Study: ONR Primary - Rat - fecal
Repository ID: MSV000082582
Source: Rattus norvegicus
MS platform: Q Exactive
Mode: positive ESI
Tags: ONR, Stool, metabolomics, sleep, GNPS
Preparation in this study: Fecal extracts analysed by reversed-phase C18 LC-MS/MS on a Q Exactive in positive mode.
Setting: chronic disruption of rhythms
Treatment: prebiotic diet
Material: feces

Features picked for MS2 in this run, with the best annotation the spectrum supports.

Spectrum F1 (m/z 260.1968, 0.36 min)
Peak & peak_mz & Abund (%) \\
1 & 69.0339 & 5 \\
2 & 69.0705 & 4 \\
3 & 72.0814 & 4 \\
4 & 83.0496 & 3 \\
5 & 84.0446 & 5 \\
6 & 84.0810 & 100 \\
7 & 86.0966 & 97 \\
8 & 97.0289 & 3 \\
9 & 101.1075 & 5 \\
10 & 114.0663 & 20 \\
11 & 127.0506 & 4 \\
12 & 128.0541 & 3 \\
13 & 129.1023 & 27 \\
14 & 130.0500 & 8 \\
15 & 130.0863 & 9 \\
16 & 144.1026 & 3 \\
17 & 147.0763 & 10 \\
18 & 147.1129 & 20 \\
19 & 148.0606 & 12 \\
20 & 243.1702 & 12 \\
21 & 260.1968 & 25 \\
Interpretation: Ion C12H26N3O3+, likely [M+H]+ of C12H25N3O3; structure open. (p = 0.96).
Assigned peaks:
  69.0339 = C4H5O+ loss of C8H21N3O2
  72.0814 = C4H10N+ loss of C8H16N2O3
  84.0446 = C4H6NO+ loss of C8H20N2O2
  84.0810 = C5H10N+ loss of C7H16N2O3
  86.0966 = C5H12N+ loss of C7H14N2O3
  101.1075 = C5H13N2+ loss of C7H13NO3
  114.0663 = C4H8N3O+ loss of C8H18O2
  127.0506 = C5H7N2O2+ loss of C7H19NO
  129.1023 = C6H13N2O+ loss of C6H13NO2
  130.0500 = C5H8NO3+ loss of C7H18N2
  130.0863 = C6H12NO2+ loss of C6H14N2O
  147.0763 = C5H11N2O3+ loss of C7H15N
  147.1129 = C6H15N2O2+ loss of C6H11NO
  243.1702 = C12H23N2O3+ loss of NH3
  260.1968 = C12H26N3O3+ (precursor)
Structure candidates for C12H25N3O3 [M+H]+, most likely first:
  isoleucyl-lysine, CCC(C)C(N)C(=O)NC(CCCCN)C(=O)O 0.17
  leucyllysine, CC(C)CC(N)C(=O)NC(CCCCN)C(=O)O 0.10
  H-Lys-Leu-OH, CC(C)CC(NC(=O)C(N)CCCCN)C(=O)O 0.04
  Lysyl-Isoleucine, CCC(C)C(NC(=O)C(N)CCCCN)C(=O)O 0.04
  none of these 0.65

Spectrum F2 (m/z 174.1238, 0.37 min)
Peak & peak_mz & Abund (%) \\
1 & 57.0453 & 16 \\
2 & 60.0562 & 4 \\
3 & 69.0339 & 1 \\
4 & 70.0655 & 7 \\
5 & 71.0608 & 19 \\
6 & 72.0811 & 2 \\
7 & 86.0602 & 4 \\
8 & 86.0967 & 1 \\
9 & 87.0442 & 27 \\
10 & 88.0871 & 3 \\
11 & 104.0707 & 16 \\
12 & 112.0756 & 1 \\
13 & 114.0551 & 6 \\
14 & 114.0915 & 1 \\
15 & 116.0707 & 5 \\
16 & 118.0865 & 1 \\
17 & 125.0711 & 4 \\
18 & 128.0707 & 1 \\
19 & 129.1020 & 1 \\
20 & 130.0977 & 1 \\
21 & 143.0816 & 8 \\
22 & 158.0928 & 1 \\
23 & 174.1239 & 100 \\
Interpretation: Ion C7H16N3O2+, likely [M+H]+ of C7H15N3O2; structure open. (p = 0.93).
Assigned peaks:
  57.0453 = C2H5N2+ loss of C5H11NO2
  69.0339 = C4H5O+ loss of C3H11N3O
  70.0655 = C4H8N+ loss of C3H8N2O2
  71.0608 = C3H7N2+ loss of C4H9NO2
  72.0811 = C4H10N+ loss of C3H6N2O2
  86.0602 = C4H8NO+ loss of C3H8N2O
  87.0442 = C4H7O2+ loss of C3H9N3
  88.0871 = C3H10N3+ loss of C4H6O2
  104.0707 = C4H10NO2+ loss of C3H6N2
  112.0756 = C6H10NO+ loss of CH6N2O
  114.0551 = C5H8NO2+ loss of C2H8N2
  116.0707 = C5H10NO2+ loss of C2H6N2
  125.0711 = C6H9N2O+ loss of CH7NO
  128.0707 = C6H10NO2+ loss of CH6N2
  130.0977 = C5H12N3O+ loss of C2H4O
  143.0816 = C6H11N2O2+ loss of CH5N
  158.0928 = C6H12N3O2+ loss of CH4
  174.1239 = C7H16N3O2+ (precursor)
Structure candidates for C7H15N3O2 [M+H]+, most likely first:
  CN=C(NC)NCCCC(=O)O (in silico) 0.21
  none of these 0.79

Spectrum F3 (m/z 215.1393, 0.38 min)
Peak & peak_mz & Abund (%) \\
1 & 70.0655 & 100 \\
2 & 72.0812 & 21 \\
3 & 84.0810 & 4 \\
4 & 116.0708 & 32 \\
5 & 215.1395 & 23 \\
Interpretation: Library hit: H-Pro-Val-OH; C10H18N2O3; [M+H]+; CC(C)C(NC(=O)C1CCCN1)C(=O)O.
Assigned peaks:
  70.0655 = C4H8N+ pyrrolinium (proline/pyrrolidine immonium)
  72.0812 = C4H10N+ valine immonium
  84.0810 = C5H10N+ loss of C5H9NO3
  116.0708 = C5H10NO2+ from *NC(C(=O)O)C(C)C
  215.1395 = C10H19N2O3+ (precursor)

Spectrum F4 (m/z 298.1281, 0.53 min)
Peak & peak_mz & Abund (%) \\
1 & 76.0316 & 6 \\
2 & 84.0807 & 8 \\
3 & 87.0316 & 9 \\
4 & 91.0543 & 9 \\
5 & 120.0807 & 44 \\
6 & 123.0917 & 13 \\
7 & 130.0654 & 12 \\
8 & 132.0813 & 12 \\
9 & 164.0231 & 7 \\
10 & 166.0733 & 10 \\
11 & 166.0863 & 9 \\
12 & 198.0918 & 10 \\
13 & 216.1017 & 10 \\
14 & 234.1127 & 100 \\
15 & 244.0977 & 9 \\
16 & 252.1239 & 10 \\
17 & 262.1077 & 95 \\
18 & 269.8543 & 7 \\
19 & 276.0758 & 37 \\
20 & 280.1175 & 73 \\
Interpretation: Ion C14H20NO6+, likely [M+H]+ of C14H19NO6; structure open. (p = 0.93).
Assigned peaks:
  84.0807 = C5H10N+
  91.0543 = C7H7+
  120.0807 = C8H10N+ loss of C6H10O6
  130.0654 = C9H8N+ loss of C5H12O6
  132.0813 = C9H10N+ loss of C5H10O6
  166.0863 = C9H12NO2+ loss of C5H8O4
  198.0918 = C13H12NO+ loss of CH8O5
  216.1017 = C13H14NO2+ loss of CH6O4
  234.1127 = C13H16NO3+ loss of CH2O2 + H2O
  244.0977 = C14H14NO3+ loss of 3 H2O
  252.1239 = C13H18NO4+ loss of CH2O2
  262.1077 = C14H16NO4+ loss of 2 H2O
  280.1175 = C14H18NO5+ loss of H2O
Structure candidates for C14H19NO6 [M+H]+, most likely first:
  O=C(O)C(Cc1ccccc1)NCC1(O)OCC(O)C1O 0.24
  O=C(O)C(Cc1ccccc1)NCC(=O)C(O)C(O)CO 0.19
  none of these 0.57

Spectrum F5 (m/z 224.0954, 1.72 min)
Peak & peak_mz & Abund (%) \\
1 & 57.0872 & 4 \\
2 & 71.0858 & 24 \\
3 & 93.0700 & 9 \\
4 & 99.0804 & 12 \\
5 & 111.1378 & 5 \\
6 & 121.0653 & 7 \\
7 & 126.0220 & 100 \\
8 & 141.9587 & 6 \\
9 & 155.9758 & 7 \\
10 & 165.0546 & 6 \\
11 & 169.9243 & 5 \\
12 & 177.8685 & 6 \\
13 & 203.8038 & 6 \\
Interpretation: Ion C8H18NO4S+, likely [M+H]+ of C8H17NO4S; structure open. (p = 0.97).
Assigned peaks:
  71.0858 = C5H11+ loss of C3H7NO4S
  93.0700 = C7H9+ loss of CH9NO4S
  99.0804 = C6H11O+ loss of C2H7NO3S
  121.0653 = C8H9O+ loss of H9NO3S
  126.0220 = C2H8NO3S+ loss of C6H10O

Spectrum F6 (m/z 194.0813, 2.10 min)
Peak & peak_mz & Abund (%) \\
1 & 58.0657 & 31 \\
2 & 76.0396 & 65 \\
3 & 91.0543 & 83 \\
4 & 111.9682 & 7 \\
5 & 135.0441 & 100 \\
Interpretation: [M+H]+ of C10H11NO3: Phenylacetylglycine, O=C(O)CNC(=O)Cc1ccccc1. (p = 0.91).
Assigned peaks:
  58.0657 = C3H8N+ loss of C7H4O3
  76.0396 = C2H6NO2+ loss of C8H6O
  91.0543 = C7H7+ benzyl/tropylium
  135.0441 = C8H7O2+ loss of C2H5NO
Structure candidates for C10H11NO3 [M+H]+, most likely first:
  Phenylacetylglycine, O=C(O)CNC(=O)Cc1ccccc1 0.91
  none of these 0.09

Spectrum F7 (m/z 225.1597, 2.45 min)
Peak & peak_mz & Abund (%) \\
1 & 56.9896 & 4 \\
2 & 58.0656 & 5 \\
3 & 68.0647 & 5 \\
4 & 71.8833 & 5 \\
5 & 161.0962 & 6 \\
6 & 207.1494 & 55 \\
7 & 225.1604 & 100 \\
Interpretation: The ion is C12H21N2O2+. (p = 0.96).
Assigned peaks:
  58.0656 = C3H8N+ loss of C9H13NO2
  161.0962 = C11H13O+ loss of CH8N2O
  207.1494 = C12H19N2O+ loss of H2O
  225.1604 = C12H21N2O2+ (precursor)

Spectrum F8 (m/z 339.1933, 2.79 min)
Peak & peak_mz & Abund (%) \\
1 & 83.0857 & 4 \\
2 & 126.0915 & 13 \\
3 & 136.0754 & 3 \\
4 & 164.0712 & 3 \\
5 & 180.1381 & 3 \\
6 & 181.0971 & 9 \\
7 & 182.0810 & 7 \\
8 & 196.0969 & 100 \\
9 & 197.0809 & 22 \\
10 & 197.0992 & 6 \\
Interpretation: Not annotated.

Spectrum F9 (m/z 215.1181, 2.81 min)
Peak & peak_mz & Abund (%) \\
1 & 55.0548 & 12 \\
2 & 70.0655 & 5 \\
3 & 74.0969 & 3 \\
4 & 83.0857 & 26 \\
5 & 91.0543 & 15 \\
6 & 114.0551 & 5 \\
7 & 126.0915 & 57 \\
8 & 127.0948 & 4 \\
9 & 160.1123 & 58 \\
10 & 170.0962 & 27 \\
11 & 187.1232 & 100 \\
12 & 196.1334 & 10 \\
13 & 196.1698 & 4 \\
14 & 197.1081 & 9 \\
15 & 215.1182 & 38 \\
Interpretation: The ion is C13H15N2O+. (p = 0.97).
Assigned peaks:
  55.0548 = C4H7+ loss of C9H8N2O
  70.0655 = C4H8N+ loss of C9H7NO
  83.0857 = C6H11+ loss of C7H4N2O
  91.0543 = C7H7+ loss of C6H8N2O
  126.0915 = C7H12NO+ loss of C6H3N
  160.1123 = C11H14N+ loss of C2HNO
  170.0962 = C12H12N+ loss of CH3NO
  187.1232 = C12H15N2+ loss of CO
  197.1081 = C13H13N2+ loss of H2O
  215.1182 = C13H15N2O+ (precursor)

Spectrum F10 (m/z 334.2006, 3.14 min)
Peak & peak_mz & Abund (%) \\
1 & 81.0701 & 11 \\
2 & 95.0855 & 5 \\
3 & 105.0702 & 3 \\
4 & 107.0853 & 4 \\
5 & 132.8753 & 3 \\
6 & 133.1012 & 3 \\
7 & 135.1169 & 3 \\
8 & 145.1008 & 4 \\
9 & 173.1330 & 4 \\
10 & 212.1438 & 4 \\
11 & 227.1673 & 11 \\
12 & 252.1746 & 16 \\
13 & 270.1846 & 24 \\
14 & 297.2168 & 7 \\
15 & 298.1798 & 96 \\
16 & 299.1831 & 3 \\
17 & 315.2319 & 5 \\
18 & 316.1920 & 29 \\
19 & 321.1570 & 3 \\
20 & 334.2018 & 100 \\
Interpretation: Ion C19H28NO4+, likely [M+H]+ of C19H27NO4; structure open. (p = 0.78).
Assigned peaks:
  81.0701 = C6H9+
  95.0855 = C7H11+
  173.1330 = C13H17+ loss of C6H11NO4
  212.1438 = C15H18N+ loss of C4H10O4
  227.1673 = C16H21N+•
  252.1746 = C18H22N+ loss of CH6O4
  270.1846 = C18H24NO+ loss of CH2O2 + H2O
  298.1798 = C19H24NO2+ loss of 2 H2O
  316.1920 = C19H26NO3+ loss of H2O
  334.2018 = C19H28NO4+ (precursor)
Structure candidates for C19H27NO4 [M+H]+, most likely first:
  Drotebanol, COc1ccc2c(c1OC)C13CCN(C)C(C2)C1(O)CCC(O)C3 0.31
  none of these 0.69

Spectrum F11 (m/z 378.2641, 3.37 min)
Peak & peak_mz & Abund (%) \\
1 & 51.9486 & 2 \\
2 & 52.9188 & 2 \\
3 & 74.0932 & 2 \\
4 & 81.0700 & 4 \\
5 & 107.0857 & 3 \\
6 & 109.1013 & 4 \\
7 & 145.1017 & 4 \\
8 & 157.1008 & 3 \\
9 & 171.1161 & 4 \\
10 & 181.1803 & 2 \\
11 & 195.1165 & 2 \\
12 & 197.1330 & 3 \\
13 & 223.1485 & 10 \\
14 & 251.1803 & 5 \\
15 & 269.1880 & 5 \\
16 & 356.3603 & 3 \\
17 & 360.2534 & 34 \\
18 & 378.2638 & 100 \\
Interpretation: The ion is C22H36NO4+. (p = 0.96).
Assigned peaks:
  81.0700 = C6H9+
  107.0857 = C8H11+
  109.1013 = C8H13+
  145.1017 = C11H13+
  157.1008 = C12H13+
  171.1161 = C13H15+
  195.1165 = C15H15+ loss of C7H21NO4
  197.1330 = C15H17+ loss of C7H19NO4
  251.1803 = C19H23+ loss of C3H13NO4
  360.2534 = C22H34NO3+ loss of H2O
  378.2638 = C22H36NO4+ (precursor)

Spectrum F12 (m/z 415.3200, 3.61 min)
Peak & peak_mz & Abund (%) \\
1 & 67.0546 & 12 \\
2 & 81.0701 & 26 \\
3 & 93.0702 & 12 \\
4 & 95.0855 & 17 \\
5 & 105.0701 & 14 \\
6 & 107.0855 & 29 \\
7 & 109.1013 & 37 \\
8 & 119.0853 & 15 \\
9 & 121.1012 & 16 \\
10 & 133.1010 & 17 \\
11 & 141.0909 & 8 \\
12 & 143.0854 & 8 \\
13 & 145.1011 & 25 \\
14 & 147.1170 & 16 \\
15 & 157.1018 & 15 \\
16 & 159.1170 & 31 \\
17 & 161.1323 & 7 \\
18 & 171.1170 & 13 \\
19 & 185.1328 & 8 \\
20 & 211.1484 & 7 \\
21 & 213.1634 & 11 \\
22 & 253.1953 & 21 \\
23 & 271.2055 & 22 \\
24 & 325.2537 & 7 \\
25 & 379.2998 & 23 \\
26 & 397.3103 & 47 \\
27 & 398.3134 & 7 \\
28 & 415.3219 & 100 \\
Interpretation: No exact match. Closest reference: Solasodine, CC1CCC2(NC1)OC1CC3C4CC=C5CC(O)CCC5(C)C4CCC3(C)C1C2C ([M+H]+ 414.3367), shifted by +0.9840 (+O -HN). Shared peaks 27, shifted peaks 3. Likely C27H42O3, observed as [M+H]+. The scaffold is a hypothesis.
Assigned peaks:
  67.0546 = C5H7+
  81.0701 = C6H9+
  93.0702 = C7H9+
  95.0855 = C7H11+
  105.0701 = C8H9+
  107.0855 = C8H11+
  109.1013 = C8H13+
  119.0853 = C9H11+
  121.1012 = C9H13+
  133.1010 = C10H13+
  143.0854 = C11H11+
  145.1011 = C11H13+
  147.1170 = C11H15+
  157.1018 = C12H13+
  159.1170 = C12H15+
  161.1323 = C12H17+
  171.1170 = C13H15+
  185.1328 = C14H17+
  211.1484 = C16H19+
  213.1634 = C16H21+
  253.1953 = C19H25+ loss of C8H18O3
  271.2055 = C19H27O+ loss of C8H16O2
  397.3103 = C27H41O2+ loss of H2O
  415.3219 = C27H43O3+ (precursor)

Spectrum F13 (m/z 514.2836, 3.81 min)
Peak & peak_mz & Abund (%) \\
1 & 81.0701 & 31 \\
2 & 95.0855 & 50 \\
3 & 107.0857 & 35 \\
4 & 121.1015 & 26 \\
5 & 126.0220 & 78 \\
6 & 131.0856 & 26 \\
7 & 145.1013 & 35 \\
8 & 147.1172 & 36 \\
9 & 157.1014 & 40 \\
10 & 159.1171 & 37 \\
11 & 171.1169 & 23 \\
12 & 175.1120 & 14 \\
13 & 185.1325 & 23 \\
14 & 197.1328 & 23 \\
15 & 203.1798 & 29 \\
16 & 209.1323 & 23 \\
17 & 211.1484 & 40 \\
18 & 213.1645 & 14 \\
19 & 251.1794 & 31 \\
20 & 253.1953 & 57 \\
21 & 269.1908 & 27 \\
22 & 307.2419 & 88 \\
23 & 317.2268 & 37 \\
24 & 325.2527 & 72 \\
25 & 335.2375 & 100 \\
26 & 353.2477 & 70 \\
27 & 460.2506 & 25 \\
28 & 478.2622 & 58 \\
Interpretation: Ion C26H44NO7S+, likely [M+H]+ of C26H43NO7S; structure open. Class: Steroids and steroid derivatives. (p = 0.96).
Assigned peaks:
  81.0701 = C6H9+
  95.0855 = C7H11+
  107.0857 = C8H11+
  121.1015 = C9H13+
  126.0220 = C2H8NO3S+
  131.0856 = C10H11+
  145.1013 = C11H13+
  147.1172 = C11H15+
  157.1014 = C12H13+
  159.1171 = C12H15+
  171.1169 = C13H15+
  175.1120 = C12H15O+
  185.1325 = C14H17+
  197.1328 = C15H17+
  203.1798 = C15H23+
  209.1323 = C16H17+
  211.1484 = C16H19+
  213.1645 = C16H21+
  251.1794 = C19H23+
  253.1953 = C19H25+
  269.1908 = C19H25O+
  307.2419 = C23H31+
  317.2268 = C24H29+ loss of C2H15NO7S
  325.2527 = C23H33O+ loss of C3H11NO6S
  335.2375 = C24H31O+ loss of C2H13NO6S
  353.2477 = C24H33O2+ loss of C2H11NO5S
  460.2506 = C26H38NO4S+ loss of 3 H2O
  478.2622 = C26H40NO5S+ loss of 2 H2O
Structure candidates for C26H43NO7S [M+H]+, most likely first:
  CC(=CCC(=O)NCCS(=O)(=O)O)C1CCC2C3C(O)C(O)C4CC(O)CCC4(C)C3CCC12C (in silico) 0.20
  CC(C=CC(=O)NCCS(=O)(=O)O)C1CCC2C3C(O)CC4CC(O)CCC4(C)C3CC(O)C12C (in silico) 0.03
  none of these 0.77

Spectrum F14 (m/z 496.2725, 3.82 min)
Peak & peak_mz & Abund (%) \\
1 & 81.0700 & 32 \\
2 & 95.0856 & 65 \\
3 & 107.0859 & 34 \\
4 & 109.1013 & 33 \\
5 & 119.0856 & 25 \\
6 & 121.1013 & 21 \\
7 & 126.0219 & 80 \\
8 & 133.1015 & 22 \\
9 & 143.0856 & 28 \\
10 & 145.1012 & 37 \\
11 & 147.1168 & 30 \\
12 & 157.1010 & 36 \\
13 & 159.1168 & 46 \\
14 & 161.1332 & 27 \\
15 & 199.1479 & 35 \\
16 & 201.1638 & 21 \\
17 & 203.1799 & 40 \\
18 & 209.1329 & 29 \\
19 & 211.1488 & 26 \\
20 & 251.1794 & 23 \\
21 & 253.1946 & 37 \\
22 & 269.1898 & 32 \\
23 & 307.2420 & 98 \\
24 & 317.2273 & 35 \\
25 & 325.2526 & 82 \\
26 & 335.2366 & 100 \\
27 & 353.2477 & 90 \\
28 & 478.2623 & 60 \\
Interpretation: The ion is C26H42NO6S+. (p = 1.00).
Assigned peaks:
  81.0700 = C6H9+
  95.0856 = C7H11+
  107.0859 = C8H11+
  109.1013 = C8H13+
  119.0856 = C9H11+
  121.1013 = C9H13+
  126.0219 = C2H8NO3S+
  133.1015 = C10H13+
  143.0856 = C11H11+
  145.1012 = C11H13+
  147.1168 = C11H15+
  157.1010 = C12H13+
  159.1168 = C12H15+
  161.1332 = C12H17+
  199.1479 = C15H19+
  201.1638 = C15H21+
  203.1799 = C15H23+
  209.1329 = C16H17+
  211.1488 = C16H19+
  251.1794 = C19H23+
  253.1946 = C19H25+
  269.1898 = C19H25O+
  307.2420 = C23H31+ loss of C3H11NO6S
  317.2273 = C24H29+ loss of C2H13NO6S
  325.2526 = C23H33O+ loss of C3H9NO5S
  335.2366 = C24H31O+ loss of C2H11NO5S
  353.2477 = C24H33O2+ loss of C2H9NO4S
  478.2623 = C26H40NO5S+ loss of H2O

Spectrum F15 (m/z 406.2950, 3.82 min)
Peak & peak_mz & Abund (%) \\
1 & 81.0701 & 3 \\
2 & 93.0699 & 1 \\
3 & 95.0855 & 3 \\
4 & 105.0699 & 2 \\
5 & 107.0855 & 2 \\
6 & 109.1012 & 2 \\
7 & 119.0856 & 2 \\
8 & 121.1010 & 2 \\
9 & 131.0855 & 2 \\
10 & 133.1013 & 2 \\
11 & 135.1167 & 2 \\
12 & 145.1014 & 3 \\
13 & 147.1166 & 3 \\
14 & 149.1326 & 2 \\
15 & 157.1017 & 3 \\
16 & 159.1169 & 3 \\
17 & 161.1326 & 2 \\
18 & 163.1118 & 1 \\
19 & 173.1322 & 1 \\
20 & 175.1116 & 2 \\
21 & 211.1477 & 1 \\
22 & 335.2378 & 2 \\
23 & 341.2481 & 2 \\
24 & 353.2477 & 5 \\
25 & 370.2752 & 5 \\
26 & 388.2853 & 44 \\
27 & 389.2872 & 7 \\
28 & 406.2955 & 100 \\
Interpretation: Level 3: related to the [M+H]+ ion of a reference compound, COC(=O)CCC(C)C1CCC2C3CC(=O)C4CC(O)CCC4(C)C3CCC12C, with +N -CH (+0.9952 Da). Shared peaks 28, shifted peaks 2. So [M+H]+ of C24H39NO4. The formula is firmer than the structure.
Assigned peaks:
  81.0701 = C6H9+
  93.0699 = C7H9+
  95.0855 = C7H11+
  105.0699 = C8H9+
  107.0855 = C8H11+
  109.1012 = C8H13+
  119.0856 = C9H11+
  121.1010 = C9H13+
  131.0855 = C10H11+
  133.1013 = C10H13+
  135.1167 = C10H15+
  145.1014 = C11H13+
  147.1166 = C11H15+
  149.1326 = C11H17+
  157.1017 = C12H13+
  159.1169 = C12H15+
  161.1326 = C12H17+
  163.1118 = C11H15O+
  173.1322 = C13H17+
  175.1116 = C12H15O+
  370.2752 = C24H36NO2+ loss of 2 H2O
  388.2853 = C24H38NO3+ loss of H2O
  406.2955 = C24H40NO4+ (precursor)

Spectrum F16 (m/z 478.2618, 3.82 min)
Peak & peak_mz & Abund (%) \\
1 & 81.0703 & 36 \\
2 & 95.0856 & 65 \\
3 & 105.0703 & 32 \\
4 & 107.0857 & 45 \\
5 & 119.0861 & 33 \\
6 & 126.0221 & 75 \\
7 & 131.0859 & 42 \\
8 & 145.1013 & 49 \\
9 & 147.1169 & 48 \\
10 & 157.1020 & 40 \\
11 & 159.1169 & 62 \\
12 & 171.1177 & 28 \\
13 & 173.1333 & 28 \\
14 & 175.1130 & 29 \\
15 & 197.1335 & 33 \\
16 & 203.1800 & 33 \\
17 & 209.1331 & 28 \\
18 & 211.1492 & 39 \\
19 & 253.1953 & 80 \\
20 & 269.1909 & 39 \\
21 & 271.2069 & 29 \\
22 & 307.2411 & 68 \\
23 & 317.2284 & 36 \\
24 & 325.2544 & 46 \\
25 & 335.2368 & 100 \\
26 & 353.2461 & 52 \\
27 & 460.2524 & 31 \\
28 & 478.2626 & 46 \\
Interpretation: The ion is C26H40NO5S+. Class: Steroids and steroid derivatives. Possibly formed in the source. (p = 1.00).
Assigned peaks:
  81.0703 = C6H9+
  95.0856 = C7H11+
  105.0703 = C8H9+
  107.0857 = C8H11+
  119.0861 = C9H11+
  126.0221 = C2H8NO3S+
  131.0859 = C10H11+
  145.1013 = C11H13+
  147.1169 = C11H15+
  157.1020 = C12H13+
  159.1169 = C12H15+
  171.1177 = C13H15+
  173.1333 = C13H17+
  197.1335 = C15H17+
  203.1800 = C15H23+
  209.1331 = C16H17+
  211.1492 = C16H19+
  253.1953 = C19H25+
  269.1909 = C19H25O+
  271.2069 = C19H27O+
  307.2411 = C23H31+ loss of C3H9NO5S
  325.2544 = C23H33O+ loss of C3H7NO4S
  335.2368 = C24H31O+ loss of C2H9NO4S
  460.2524 = C26H38NO4S+ loss of H2O
  478.2626 = C26H40NO5S+ (precursor)

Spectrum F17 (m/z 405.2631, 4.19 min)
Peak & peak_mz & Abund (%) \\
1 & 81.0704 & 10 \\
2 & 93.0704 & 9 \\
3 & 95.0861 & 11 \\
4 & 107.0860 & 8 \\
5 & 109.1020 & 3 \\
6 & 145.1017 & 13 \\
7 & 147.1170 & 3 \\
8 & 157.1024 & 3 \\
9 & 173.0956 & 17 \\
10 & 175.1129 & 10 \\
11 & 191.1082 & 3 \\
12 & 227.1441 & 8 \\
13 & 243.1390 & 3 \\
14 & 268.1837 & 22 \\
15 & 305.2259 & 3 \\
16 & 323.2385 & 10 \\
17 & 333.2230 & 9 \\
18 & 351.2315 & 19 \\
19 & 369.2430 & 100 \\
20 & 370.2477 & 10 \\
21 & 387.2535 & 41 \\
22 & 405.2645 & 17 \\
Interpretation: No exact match. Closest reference: 3alpha,6beta,7beta,12alpha-Tetrahydroxy-5beta-cholan-24-oic Acid, CC(CCC(=O)O)C1CCC2C3C(O)C(O)C4CC(O)CCC4(C)C3CC(O)C12C ([M+H-2H2O]+ 389.2686), shifted by +15.9949 (+O). 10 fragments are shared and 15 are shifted. Ion formula C24H37O5+. The link is tentative.
Assigned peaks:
  95.0861 = C7H11+
  107.0860 = C8H11+
  145.1017 = C11H13+
  147.1170 = C11H15+
  173.0956 = C12H13O+
  227.1441 = C16H19O+ loss of C8H18O4
  243.1390 = C16H19O2+ loss of C8H18O3
  268.1837 = C19H24O+•
  323.2385 = C23H31O+ loss of CH6O4
  333.2230 = C24H29O+ loss of H8O4
  351.2315 = C24H31O2+ loss of 3 H2O
  369.2430 = C24H33O3+ loss of 2 H2O
  387.2535 = C24H35O4+ loss of H2O
  405.2645 = C24H37O5+ (precursor)

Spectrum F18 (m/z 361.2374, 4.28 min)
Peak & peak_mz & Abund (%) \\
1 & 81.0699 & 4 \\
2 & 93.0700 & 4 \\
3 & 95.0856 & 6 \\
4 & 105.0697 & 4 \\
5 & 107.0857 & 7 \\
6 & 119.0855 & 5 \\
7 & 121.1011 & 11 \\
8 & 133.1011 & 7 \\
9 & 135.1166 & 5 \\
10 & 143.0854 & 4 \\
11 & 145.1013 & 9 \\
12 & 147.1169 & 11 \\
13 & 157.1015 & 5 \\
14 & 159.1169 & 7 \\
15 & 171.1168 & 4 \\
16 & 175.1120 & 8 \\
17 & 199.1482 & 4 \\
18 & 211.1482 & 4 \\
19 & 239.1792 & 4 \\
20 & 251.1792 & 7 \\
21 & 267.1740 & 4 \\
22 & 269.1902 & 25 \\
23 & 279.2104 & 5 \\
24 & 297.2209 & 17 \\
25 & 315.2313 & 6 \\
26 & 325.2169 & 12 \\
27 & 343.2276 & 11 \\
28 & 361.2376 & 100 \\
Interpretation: Level 3: related to the [M+H-H2O]+ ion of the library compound, CC1(C(=O)O)CCCC2(C)C1CCC13CC(CCC21)C1(CO)OC31, with +C2H4O (+44.0262 Da). 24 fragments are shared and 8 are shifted. Ion formula C22H33O4+. The link is tentative.
Assigned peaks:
  81.0699 = C6H9+
  93.0700 = C7H9+
  95.0856 = C7H11+
  105.0697 = C8H9+
  107.0857 = C8H11+
  119.0855 = C9H11+
  121.1011 = C9H13+
  133.1011 = C10H13+
  135.1166 = C10H15+
  143.0854 = C11H11+
  145.1013 = C11H13+
  147.1169 = C11H15+
  157.1015 = C12H13+
  159.1169 = C12H15+
  171.1168 = C13H15+ loss of C9H18O4
  175.1120 = C12H15O+ loss of C10H18O3
  199.1482 = C15H19+ loss of C7H14O4
  211.1482 = C16H19+ loss of C6H14O4
  269.1902 = C19H25O+ loss of C3H8O3
  297.2209 = C21H29O+ loss of CH2O2 + H2O
  315.2313 = C21H31O2+ loss of CH2O2
  325.2169 = C22H29O2+ loss of 2 H2O
  343.2276 = C22H31O3+ loss of H2O
  361.2376 = C22H33O4+ (precursor)

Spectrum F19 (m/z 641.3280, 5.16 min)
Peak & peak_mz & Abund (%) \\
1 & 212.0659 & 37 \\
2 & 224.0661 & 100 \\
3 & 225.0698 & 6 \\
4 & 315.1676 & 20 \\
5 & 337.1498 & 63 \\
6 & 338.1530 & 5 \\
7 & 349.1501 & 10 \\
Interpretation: Unassigned.

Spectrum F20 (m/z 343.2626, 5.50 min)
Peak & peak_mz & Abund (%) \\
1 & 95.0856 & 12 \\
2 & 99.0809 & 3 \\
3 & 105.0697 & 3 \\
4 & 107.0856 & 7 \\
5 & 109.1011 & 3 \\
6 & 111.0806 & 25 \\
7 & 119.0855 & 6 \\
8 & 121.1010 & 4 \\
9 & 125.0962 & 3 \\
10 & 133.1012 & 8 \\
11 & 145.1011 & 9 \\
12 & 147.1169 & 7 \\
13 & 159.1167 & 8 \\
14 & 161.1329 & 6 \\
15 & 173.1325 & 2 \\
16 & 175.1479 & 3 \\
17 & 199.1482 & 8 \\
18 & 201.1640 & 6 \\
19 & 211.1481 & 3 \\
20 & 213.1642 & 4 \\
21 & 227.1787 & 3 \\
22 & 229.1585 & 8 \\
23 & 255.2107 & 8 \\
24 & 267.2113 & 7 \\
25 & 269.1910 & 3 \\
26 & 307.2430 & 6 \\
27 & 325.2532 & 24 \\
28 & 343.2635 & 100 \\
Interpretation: The ion is C23H35O2+. (p = 1.00).
Assigned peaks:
  95.0856 = C7H11+
  99.0809 = C6H11O+
  105.0697 = C8H9+
  107.0856 = C8H11+
  109.1011 = C8H13+
  111.0806 = C7H11O+
  119.0855 = C9H11+
  121.1010 = C9H13+
  125.0962 = C8H13O+
  133.1012 = C10H13+
  145.1011 = C11H13+ loss of C12H22O2
  147.1169 = C11H15+ loss of C12H20O2
  159.1167 = C12H15+ loss of C11H20O2
  161.1329 = C12H17+ loss of C11H18O2
  173.1325 = C13H17+ loss of C10H18O2
  175.1479 = C13H19+ loss of C10H16O2
  199.1482 = C15H19+ loss of C8H16O2
  201.1640 = C15H21+ loss of C8H14O2
  211.1481 = C16H19+ loss of C7H16O2
  213.1642 = C16H21+ loss of C7H14O2
  227.1787 = C17H23+ loss of C6H12O2
  229.1585 = C16H21O+ loss of C7H14O
  255.2107 = C19H27+ loss of C4H8O2
  267.2113 = C20H27+ loss of C3H8O2
  269.1910 = C19H25O+ loss of C4H10O
  307.2430 = C23H31+ loss of 2 H2O
  325.2532 = C23H33O+ loss of H2O
  343.2635 = C23H35O2+ (precursor)

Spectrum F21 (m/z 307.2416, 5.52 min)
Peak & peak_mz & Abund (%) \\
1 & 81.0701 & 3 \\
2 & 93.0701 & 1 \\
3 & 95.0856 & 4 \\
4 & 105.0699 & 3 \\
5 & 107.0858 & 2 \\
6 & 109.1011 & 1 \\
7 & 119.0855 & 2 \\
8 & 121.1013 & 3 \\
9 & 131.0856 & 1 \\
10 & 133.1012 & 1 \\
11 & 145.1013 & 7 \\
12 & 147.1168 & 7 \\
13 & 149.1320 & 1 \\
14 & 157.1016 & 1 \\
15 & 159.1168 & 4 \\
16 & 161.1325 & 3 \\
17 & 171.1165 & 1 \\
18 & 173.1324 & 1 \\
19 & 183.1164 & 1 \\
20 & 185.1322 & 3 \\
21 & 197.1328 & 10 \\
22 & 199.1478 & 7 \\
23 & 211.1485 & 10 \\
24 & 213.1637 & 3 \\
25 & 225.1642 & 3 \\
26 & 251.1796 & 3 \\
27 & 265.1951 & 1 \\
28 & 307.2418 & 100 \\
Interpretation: The ion is C23H31+. Possibly formed in the source. (p = 0.91).
Assigned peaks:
  81.0701 = C6H9+
  93.0701 = C7H9+
  95.0856 = C7H11+
  105.0699 = C8H9+
  107.0858 = C8H11+
  109.1011 = C8H13+ loss of C15H18
  119.0855 = C9H11+ loss of C14H20
  121.1013 = C9H13+ loss of C14H18
  131.0856 = C10H11+ loss of C13H20
  133.1012 = C10H13+ loss of C13H18
  145.1013 = C11H13+ loss of C12H18
  147.1168 = C11H15+ loss of C12H16
  149.1320 = C11H17+ loss of C12H14
  157.1016 = C12H13+ loss of C11H18
  159.1168 = C12H15+ loss of C11H16
  161.1325 = C12H17+ loss of C11H14
  171.1165 = C13H15+ loss of C10H16
  173.1324 = C13H17+ loss of C10H14
  183.1164 = C14H15+ loss of C9H16
  185.1322 = C14H17+ loss of C9H14
  197.1328 = C15H17+ loss of C8H14
  199.1478 = C15H19+ loss of C8H12
  211.1485 = C16H19+ loss of C7H12
  213.1637 = C16H21+ loss of C7H10
  225.1642 = C17H21+ loss of C6H10
  251.1796 = C19H23+ loss of C4H8
  265.1951 = C20H25+ loss of C3H6
  307.2418 = C23H31+ (precursor)

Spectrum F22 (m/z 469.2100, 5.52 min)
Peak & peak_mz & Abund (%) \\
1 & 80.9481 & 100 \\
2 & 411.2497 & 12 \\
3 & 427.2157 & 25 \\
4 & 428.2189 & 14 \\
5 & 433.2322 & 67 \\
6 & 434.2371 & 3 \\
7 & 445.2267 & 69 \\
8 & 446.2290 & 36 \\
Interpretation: No confident match or formula.
